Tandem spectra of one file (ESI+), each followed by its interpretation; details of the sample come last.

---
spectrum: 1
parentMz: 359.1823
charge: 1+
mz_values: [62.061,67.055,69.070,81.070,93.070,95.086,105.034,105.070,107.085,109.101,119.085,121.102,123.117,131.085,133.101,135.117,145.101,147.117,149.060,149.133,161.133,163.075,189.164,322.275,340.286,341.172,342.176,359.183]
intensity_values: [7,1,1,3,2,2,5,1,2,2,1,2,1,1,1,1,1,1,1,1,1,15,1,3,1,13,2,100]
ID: C19H28NaO5+; most likely C19H28O5 as [M+Na]+. No structure assigned. Estimated probability 0.90. Eluted at 4.3 min.
Annotated peaks: 67.055: C5H7+; 69.070: C5H9+; 81.070: C6H9+; 93.070: C7H9+; 95.086: C7H11+; 105.034: C7H5O+; 105.070: C8H9+; 107.085: C8H11+; 109.101: C8H13+; 119.085: C9H11+; 121.102: C9H13+; 123.117: C9H15+; 133.101: C10H13+; 135.117: C10H15+; 147.117: C11H15+; 149.133: C11H17+; 161.133: C12H17+; 163.075: C10H11O2+; 341.172: C19H26NaO4+; 359.183: C19H28NaO5+ (precursor)

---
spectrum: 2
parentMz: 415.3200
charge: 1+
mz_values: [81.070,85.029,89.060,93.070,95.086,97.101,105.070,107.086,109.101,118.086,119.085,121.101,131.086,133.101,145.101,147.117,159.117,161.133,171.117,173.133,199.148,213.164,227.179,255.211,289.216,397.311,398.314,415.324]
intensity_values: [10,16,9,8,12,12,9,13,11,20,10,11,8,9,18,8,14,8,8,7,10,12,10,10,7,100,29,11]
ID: Ion formula C27H43O3+; adduct and structure open. Likely class: Steroids and steroid derivatives. Estimated probability 1.00. Eluted at 4.4 min.
Annotated peaks: 81.070: C6H9+; 85.029: C4H5O2+; 93.070: C7H9+; 95.086: C7H11+; 97.101: C7H13+; 105.070: C8H9+; 107.086: C8H11+; 109.101: C8H13+; 119.085: C9H11+; 121.101: C9H13+; 131.086: C10H11+; 133.101: C10H13+; 145.101: C11H13+; 147.117: C11H15+; 159.117: C12H15+; 161.133: C12H17+; 171.117: C13H15+; 173.133: C13H17+; 199.148: C15H19+; 213.164: C16H21+; 227.179: C17H23+; 255.211: C19H27+; 289.216: C19H29O2+; 397.311: C27H41O2+; 415.324: C27H43O3+ (precursor)

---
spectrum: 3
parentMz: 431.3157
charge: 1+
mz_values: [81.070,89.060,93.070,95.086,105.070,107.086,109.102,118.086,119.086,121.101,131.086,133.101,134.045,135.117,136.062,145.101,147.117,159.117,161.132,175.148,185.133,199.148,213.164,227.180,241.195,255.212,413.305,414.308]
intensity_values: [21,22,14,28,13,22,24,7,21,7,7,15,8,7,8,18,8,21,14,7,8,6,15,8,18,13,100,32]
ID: Ion formula C27H43O4+; adduct and structure open. Estimated probability 1.00. Eluted at 3.9 min.
Annotated peaks: 81.070: C6H9+; 93.070: C7H9+; 95.086: C7H11+; 105.070: C8H9+; 107.086: C8H11+; 109.102: C8H13+; 119.086: C9H11+; 121.101: C9H13+; 131.086: C10H11+; 133.101: C10H13+; 135.117: C10H15+; 145.101: C11H13+; 147.117: C11H15+; 159.117: C12H15+; 161.132: C12H17+; 175.148: C13H19+; 185.133: C14H17+; 199.148: C15H19+; 213.164: C16H21+; 227.180: C17H23+; 241.195: C18H25+; 255.212: C19H27+; 413.305: C27H41O3+

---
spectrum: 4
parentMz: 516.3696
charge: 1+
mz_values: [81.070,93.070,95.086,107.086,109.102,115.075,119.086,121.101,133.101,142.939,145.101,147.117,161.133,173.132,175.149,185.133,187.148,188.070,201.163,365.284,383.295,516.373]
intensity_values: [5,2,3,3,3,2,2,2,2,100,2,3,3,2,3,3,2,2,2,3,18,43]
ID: Unassigned. Eluted at 4.2 min.

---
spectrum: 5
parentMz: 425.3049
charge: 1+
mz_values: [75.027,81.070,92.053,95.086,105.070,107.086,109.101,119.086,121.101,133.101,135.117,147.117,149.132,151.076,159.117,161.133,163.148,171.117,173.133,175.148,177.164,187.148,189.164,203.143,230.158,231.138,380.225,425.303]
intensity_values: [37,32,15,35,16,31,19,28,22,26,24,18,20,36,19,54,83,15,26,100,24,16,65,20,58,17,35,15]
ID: Ion formula C28H41O3+; adduct and structure open. Estimated probability 0.96. Eluted at 4.7 min.
Annotated peaks: 81.070: C6H9+; 95.086: C7H11+; 105.070: C8H9+; 107.086: C8H11+; 109.101: C8H13+; 119.086: C9H11+; 121.101: C9H13+; 133.101: C10H13+; 135.117: C10H15+; 147.117: C11H15+; 149.132: C11H17+; 151.076: C9H11O2+; 159.117: C12H15+; 161.133: C12H17+; 163.148: C12H19+; 171.117: C13H15+; 173.133: C13H17+; 175.148: C13H19+; 177.164: C13H21+; 187.148: C14H19+; 189.164: C14H21+; 203.143: C14H19O+; 231.138: C15H19O2+; 425.303: C28H41O3+ (precursor)

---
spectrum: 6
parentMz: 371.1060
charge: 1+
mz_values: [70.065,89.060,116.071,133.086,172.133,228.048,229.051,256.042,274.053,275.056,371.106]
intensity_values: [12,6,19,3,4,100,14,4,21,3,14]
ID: Ion formula C19H19N2O4S+; adduct and structure open. Estimated probability 0.97. Eluted at 3.9 min.
Annotated peaks: 70.065: C4H8N+; 116.071: C5H10NO2+; 228.048: C13H10NOS+; 274.053: C14H12NO3S+; 371.106: C19H19N2O4S+ (precursor)

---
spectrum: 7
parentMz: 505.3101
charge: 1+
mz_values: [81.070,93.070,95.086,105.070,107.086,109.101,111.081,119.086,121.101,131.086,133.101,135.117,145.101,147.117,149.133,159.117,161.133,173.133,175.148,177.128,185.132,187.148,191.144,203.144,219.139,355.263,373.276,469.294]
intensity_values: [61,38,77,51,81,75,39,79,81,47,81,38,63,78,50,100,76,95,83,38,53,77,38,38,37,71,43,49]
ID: Best formula C30H45ClO4 as [M+H]+; not identified further. Eluted at 4.0 min.
Annotated peaks: 81.070: C6H9+; 93.070: C7H9+; 95.086: C7H11+; 105.070: C8H9+; 107.086: C8H11+; 109.101: C8H13+; 111.081: C7H11O+; 119.086: C9H11+; 121.101: C9H13+; 131.086: C10H11+; 133.101: C10H13+; 135.117: C10H15+; 145.101: C11H13+; 147.117: C11H15+; 149.133: C11H17+; 159.117: C12H15+; 161.133: C12H17+; 173.133: C13H17+; 175.148: C13H19+; 177.128: C12H17O+; 185.132: C14H17+; 187.148: C14H19+; 191.144: C13H19O+; 203.144: C14H19O+; 219.139: C14H19O2+; 355.263: C24H35O2+; 373.276: C24H37O3+

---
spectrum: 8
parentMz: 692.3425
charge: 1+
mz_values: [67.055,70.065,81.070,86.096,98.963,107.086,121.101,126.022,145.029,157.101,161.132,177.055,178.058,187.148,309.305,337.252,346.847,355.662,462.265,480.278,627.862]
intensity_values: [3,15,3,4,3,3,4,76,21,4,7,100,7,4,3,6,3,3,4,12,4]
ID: C36H54NO10S+; most likely C36H53NO10S as [M+H]+. No structure assigned. Likely class: Steroids and steroid derivatives. Estimated probability 0.93. Eluted at 4.4 min.
Annotated peaks: 70.065: C4H8N+; 86.096: C5H12N+; 121.101: C9H13+; 126.022: C2H8NO3S+; 145.029: C9H5O2+; 161.132: C12H17+; 177.055: C10H9O3+; 337.252: C24H33O+

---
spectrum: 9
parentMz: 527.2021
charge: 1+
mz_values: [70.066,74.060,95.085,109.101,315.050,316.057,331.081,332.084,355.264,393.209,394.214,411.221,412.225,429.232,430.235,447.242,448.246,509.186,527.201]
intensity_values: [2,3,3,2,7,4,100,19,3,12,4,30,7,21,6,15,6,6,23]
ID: Unknown. Eluted at 3.7 min.

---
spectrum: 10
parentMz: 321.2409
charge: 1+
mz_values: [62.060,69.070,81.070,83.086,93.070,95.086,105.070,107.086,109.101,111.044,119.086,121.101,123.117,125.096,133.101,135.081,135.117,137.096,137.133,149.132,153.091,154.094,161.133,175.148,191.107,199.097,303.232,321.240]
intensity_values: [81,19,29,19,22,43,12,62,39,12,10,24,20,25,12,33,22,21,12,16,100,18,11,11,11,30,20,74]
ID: Ion formula C20H33O3+; adduct and structure open. Estimated probability 1.00. Eluted at 4.6 min.
Annotated peaks: 69.070: C5H9+; 81.070: C6H9+; 83.086: C6H11+; 93.070: C7H9+; 95.086: C7H11+; 105.070: C8H9+; 107.086: C8H11+; 109.101: C8H13+; 111.044: C6H7O2+; 119.086: C9H11+; 121.101: C9H13+; 123.117: C9H15+; 125.096: C8H13O+; 133.101: C10H13+; 135.081: C9H11O+; 135.117: C10H15+; 137.096: C9H13O+; 137.133: C10H17+; 149.132: C11H17+; 153.091: C9H13O2+; 161.133: C12H17+; 175.148: C13H19+; 191.107: C12H15O2+; 303.232: C20H31O2+; 321.240: C20H33O3+ (precursor)

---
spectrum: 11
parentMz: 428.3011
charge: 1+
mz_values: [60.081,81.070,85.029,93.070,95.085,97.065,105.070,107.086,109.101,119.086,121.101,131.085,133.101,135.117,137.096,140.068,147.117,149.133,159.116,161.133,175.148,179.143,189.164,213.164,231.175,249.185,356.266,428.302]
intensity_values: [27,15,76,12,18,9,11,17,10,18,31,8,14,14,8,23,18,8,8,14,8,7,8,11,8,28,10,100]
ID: Level 3: CAR 16:2;O2 | C23H41NO6 | [M+H]+. Eluted at 4.1 min.
Annotated peaks: 60.081: C3H10N+; 81.070: C6H9+; 85.029: C4H5O2+; 93.070: C7H9+; 95.085: C7H11+; 97.065: C6H9O+; 105.070: C8H9+; 107.086: C8H11+; 109.101: C8H13+; 119.086: C9H11+; 121.101: C9H13+; 131.085: C10H11+; 133.101: C10H13+; 135.117: C10H15+; 137.096: C9H13O+; 147.117: C11H15+; 149.133: C11H17+; 159.116: C12H15+; 161.133: C12H17+; 175.148: C13H19+; 179.143: C12H19O+; 189.164: C14H21+; 213.164: C16H21+; 231.175: C16H23O+; 249.185: C16H25O2+; 428.302: C23H42NO6+ (precursor)

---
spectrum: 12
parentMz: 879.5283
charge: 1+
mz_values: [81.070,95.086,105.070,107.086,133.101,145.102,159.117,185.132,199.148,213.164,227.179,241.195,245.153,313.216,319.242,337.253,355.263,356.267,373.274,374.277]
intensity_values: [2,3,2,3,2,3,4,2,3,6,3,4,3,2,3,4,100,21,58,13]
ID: Unassigned. Eluted at 3.7 min.

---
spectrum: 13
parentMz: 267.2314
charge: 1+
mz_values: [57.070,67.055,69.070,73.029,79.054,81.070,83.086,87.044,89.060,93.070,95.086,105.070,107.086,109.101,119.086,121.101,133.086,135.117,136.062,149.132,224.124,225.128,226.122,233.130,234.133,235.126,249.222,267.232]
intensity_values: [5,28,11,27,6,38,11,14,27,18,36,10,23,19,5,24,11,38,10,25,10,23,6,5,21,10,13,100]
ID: Ion formula C17H31O2+; adduct and structure open. Estimated probability 1.00. Eluted at 4.3 min.
Annotated peaks: 57.070: C4H9+; 67.055: C5H7+; 69.070: C5H9+; 73.029: C3H5O2+; 79.054: C6H7+; 81.070: C6H9+; 83.086: C6H11+; 87.044: C4H7O2+; 93.070: C7H9+; 95.086: C7H11+; 105.070: C8H9+; 107.086: C8H11+; 109.101: C8H13+; 119.086: C9H11+; 121.101: C9H13+; 135.117: C10H15+; 149.132: C11H17+; 249.222: C17H29O+; 267.232: C17H31O2+ (precursor)

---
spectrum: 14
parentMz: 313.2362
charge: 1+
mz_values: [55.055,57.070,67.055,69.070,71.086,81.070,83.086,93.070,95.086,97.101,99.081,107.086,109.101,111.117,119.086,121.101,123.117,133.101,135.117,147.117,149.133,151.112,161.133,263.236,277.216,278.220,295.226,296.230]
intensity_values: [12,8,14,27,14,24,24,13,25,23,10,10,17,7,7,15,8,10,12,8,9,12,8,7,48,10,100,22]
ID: Level 3: related to FA 18:2, with +O2 (+31.9898 Da). That gives C18H32O4 ([M+H]+). Probably two more oxygens; the site is not known. The link is tentative. Eluted at 5.1 min.
Annotated peaks: 57.070: C4H9+; 67.055: C5H7+; 69.070: C5H9+; 71.086: C5H11+; 81.070: C6H9+; 83.086: C6H11+; 93.070: C7H9+; 95.086: C7H11+; 97.101: C7H13+; 99.081: C6H11O+; 107.086: C8H11+; 109.101: C8H13+; 111.117: C8H15+; 119.086: C9H11+; 121.101: C9H13+; 123.117: C9H15+; 133.101: C10H13+; 135.117: C10H15+; 147.117: C11H15+; 149.133: C11H17+; 151.112: C10H15O+; 161.133: C12H17+; 277.216: C18H29O2+; 295.226: C18H31O3+

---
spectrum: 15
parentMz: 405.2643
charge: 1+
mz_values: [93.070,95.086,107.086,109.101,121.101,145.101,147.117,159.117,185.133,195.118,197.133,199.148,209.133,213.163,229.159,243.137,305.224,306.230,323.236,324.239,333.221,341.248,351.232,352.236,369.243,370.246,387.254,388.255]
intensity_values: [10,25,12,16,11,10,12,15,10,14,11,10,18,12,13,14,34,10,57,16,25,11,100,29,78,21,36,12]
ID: C24H37O5+; most likely C24H36O5 as [M+H]+. No structure assigned. Likely class: Steroids and steroid derivatives. Estimated probability 0.90. Eluted at 3.8 min.
Ranked candidates for C24H36O5 [M+H]+: 7beta-hydroxy-3,12-dioxo-5beta-cholan-24-oate, CC(CCC(=O)O)C1CCC2C3C(O)CC4CC(=O)CCC4(C)C3CC(=O)C12C (10%); something else (90%)
Annotated peaks: 93.070: C7H9+; 95.086: C7H11+; 107.086: C8H11+; 109.101: C8H13+; 121.101: C9H13+; 145.101: C11H13+; 147.117: C11H15+; 159.117: C12H15+; 185.133: C14H17+; 195.118: C15H15+; 197.133: C15H17+; 199.148: C15H19+; 209.133: C16H17+; 213.163: C16H21+; 229.159: C16H21O+; 243.137: C16H19O2+; 323.236: C23H31O+; 333.221: C24H29O+; 341.248: C23H33O2+; 351.232: C24H31O2+; 369.243: C24H33O3+; 387.254: C24H35O4+

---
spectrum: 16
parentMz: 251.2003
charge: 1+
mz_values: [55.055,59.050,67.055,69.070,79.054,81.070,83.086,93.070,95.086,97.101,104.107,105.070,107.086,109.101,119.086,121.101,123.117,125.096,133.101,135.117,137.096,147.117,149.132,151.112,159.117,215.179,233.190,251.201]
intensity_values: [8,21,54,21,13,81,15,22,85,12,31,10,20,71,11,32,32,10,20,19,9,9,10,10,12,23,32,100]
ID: Ion formula C16H27O2+; adduct and structure open. Estimated probability 1.00. Eluted at 4.1 min.
Annotated peaks: 55.055: C4H7+; 59.050: C3H7O+; 67.055: C5H7+; 69.070: C5H9+; 79.054: C6H7+; 81.070: C6H9+; 83.086: C6H11+; 93.070: C7H9+; 95.086: C7H11+; 97.101: C7H13+; 105.070: C8H9+; 107.086: C8H11+; 109.101: C8H13+; 119.086: C9H11+; 121.101: C9H13+; 123.117: C9H15+; 125.096: C8H13O+; 133.101: C10H13+; 135.117: C10H15+; 137.096: C9H13O+; 147.117: C11H15+; 149.132: C11H17+; 151.112: C10H15O+; 215.179: C16H23+; 233.190: C16H25O+; 251.201: C16H27O2+ (precursor)

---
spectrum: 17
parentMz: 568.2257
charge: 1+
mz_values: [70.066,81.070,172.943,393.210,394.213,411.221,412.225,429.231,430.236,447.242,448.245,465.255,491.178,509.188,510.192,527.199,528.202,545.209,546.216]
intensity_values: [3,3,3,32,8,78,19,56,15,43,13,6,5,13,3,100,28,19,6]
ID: No confident match or formula. Eluted at 3.7 min.

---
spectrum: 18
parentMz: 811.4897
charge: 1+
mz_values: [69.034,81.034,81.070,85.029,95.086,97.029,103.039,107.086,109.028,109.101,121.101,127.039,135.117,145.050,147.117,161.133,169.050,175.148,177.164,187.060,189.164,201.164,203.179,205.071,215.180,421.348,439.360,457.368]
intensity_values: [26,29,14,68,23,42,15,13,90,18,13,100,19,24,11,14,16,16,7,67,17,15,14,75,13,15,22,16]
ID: C43H71O14+; most likely C43H70O14 as [M+H]+. No structure assigned. Estimated probability 0.98. Eluted at 4.5 min.
Annotated peaks: 69.034: C4H5O+; 81.034: C5H5O+; 81.070: C6H9+; 85.029: C4H5O2+; 95.086: C7H11+; 97.029: C5H5O2+; 103.039: C4H7O3+; 107.086: C8H11+; 109.028: C6H5O2+; 109.101: C8H13+; 121.101: C9H13+; 127.039: C6H7O3+; 135.117: C10H15+; 145.050: C6H9O4+; 147.117: C11H15+; 161.133: C12H17+; 169.050: C8H9O4+; 175.148: C13H19+; 177.164: C13H21+; 187.060: C8H11O5+; 189.164: C14H21+; 201.164: C15H21+; 203.179: C15H23+; 205.071: C8H13O6+; 215.180: C16H23+; 421.348: C30H45O+; 439.360: C30H47O2+; 457.368: C30H49O3+

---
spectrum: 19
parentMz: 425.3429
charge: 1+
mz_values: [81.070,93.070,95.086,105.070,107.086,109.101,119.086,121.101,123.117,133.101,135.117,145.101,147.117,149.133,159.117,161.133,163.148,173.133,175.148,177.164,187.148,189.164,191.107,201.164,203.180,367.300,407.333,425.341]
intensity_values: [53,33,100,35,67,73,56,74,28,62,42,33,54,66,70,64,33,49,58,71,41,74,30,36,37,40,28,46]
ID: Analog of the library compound (CC(=CCCC(C)C1CCC2(C)C3=CCC4C(C)(C)C(=O)CCC4(C)C3CCC12C)C(=O)O); mass difference -30.0106, -CH2O. That gives C29H44O2 ([M+H]+). The formula is firmer than the structure. Eluted at 5.0 min.
Annotated peaks: 81.070: C6H9+; 93.070: C7H9+; 95.086: C7H11+; 105.070: C8H9+; 107.086: C8H11+; 109.101: C8H13+; 119.086: C9H11+; 121.101: C9H13+; 123.117: C9H15+; 133.101: C10H13+; 135.117: C10H15+; 145.101: C11H13+; 147.117: C11H15+; 149.133: C11H17+; 159.117: C12H15+; 161.133: C12H17+; 163.148: C12H19+; 173.133: C13H17+; 175.148: C13H19+; 177.164: C13H21+; 187.148: C14H19+; 189.164: C14H21+; 201.164: C15H21+; 203.180: C15H23+; 407.333: C29H43O+; 425.341: C29H45O2+ (precursor)

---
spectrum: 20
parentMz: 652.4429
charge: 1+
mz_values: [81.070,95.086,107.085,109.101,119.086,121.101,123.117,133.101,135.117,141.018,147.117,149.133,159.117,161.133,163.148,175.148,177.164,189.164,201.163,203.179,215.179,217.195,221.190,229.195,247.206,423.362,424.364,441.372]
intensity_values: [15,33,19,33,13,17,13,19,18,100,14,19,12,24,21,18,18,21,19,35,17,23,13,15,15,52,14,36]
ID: C36H62NO9+; most likely C36H58O9 as [M+NH4]+. No structure assigned. Estimated probability 0.96. Eluted at 4.8 min.
Annotated peaks: 81.070: C6H9+; 95.086: C7H11+; 107.085: C8H11+; 109.101: C8H13+; 119.086: C9H11+; 121.101: C9H13+; 123.117: C9H15+; 133.101: C10H13+; 135.117: C10H15+; 141.018: C6H5O4+; 147.117: C11H15+; 149.133: C11H17+; 159.117: C12H15+; 161.133: C12H17+; 163.148: C12H19+; 175.148: C13H19+; 177.164: C13H21+; 189.164: C14H21+; 201.163: C15H21+; 203.179: C15H23+; 215.179: C16H23+; 217.195: C16H25+; 221.190: C15H25O+; 229.195: C17H25+; 247.206: C17H27O+; 423.362: C30H47O+; 441.372: C30H49O2+

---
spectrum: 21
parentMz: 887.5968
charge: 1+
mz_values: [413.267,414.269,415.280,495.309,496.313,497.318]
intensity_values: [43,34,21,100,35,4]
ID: Unassigned. Eluted at 5.0 min.

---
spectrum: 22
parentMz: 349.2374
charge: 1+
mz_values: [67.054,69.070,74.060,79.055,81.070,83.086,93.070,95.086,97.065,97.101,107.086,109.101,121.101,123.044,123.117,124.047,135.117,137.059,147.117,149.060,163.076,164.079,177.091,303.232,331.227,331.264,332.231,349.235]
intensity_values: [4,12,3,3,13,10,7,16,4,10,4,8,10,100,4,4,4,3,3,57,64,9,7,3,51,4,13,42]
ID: Ion formula C21H33O4+; adduct and structure open. Estimated probability 0.99. Eluted at 5.1 min.
Annotated peaks: 67.054: C5H7+; 69.070: C5H9+; 81.070: C6H9+; 83.086: C6H11+; 93.070: C7H9+; 95.086: C7H11+; 97.101: C7H13+; 109.101: C8H13+; 121.101: C9H13+; 123.044: C7H7O2+; 123.117: C9H15+; 149.060: C9H9O2+; 163.076: C10H11O2+; 177.091: C11H13O2+; 331.227: C21H31O3+; 349.235: C21H33O4+ (precursor)

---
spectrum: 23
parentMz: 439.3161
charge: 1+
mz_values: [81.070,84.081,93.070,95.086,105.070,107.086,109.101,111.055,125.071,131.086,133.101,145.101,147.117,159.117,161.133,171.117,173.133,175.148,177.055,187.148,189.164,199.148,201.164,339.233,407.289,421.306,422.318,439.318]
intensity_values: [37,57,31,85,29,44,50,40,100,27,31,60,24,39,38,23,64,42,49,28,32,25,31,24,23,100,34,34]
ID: Precursor ion composition C24H43N2O5+; no structure assigned. Eluted at 3.9 min.
Annotated peaks: 81.070: C6H9+; 84.081: C5H10N+; 93.070: C7H9+; 95.086: C7H11+; 105.070: C8H9+; 107.086: C8H11+; 109.101: C8H13+; 111.055: C5H7N2O+; 125.071: C6H9N2O+; 131.086: C10H11+; 133.101: C10H13+; 145.101: C11H13+; 147.117: C11H15+; 159.117: C12H15+; 161.133: C12H17+; 171.117: C13H15+; 173.133: C13H17+; 175.148: C13H19+; 177.055: C10H9O3+; 187.148: C14H19+; 189.164: C14H21+; 199.148: C15H19+; 201.164: C15H21+; 339.233: C23H31O2+; 407.289: C23H39N2O4+; 421.306: C24H41N2O4+; 439.318: C24H43N2O5+ (precursor)

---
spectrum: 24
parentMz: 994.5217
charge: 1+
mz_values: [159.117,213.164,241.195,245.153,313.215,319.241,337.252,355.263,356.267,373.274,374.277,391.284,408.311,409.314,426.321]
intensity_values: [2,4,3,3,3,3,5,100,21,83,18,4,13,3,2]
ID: Ion formula C48H84NO16S2+; adduct and structure open. Another ion of the same compound would help confirm this. Estimated probability 0.92. Eluted at 3.7 min.
Annotated peaks: 337.252: C24H33O+; 355.263: C24H35O2+; 373.274: C24H37O3+; 391.284: C24H39O4+; 408.311: C24H42NO4+

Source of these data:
Sample origin: Mus musculus
Acquired on: QExactive
Time: 1 week
Strain: DBA/2J
Material: feces
Project: Mouse Paroxetine administration
MassIVE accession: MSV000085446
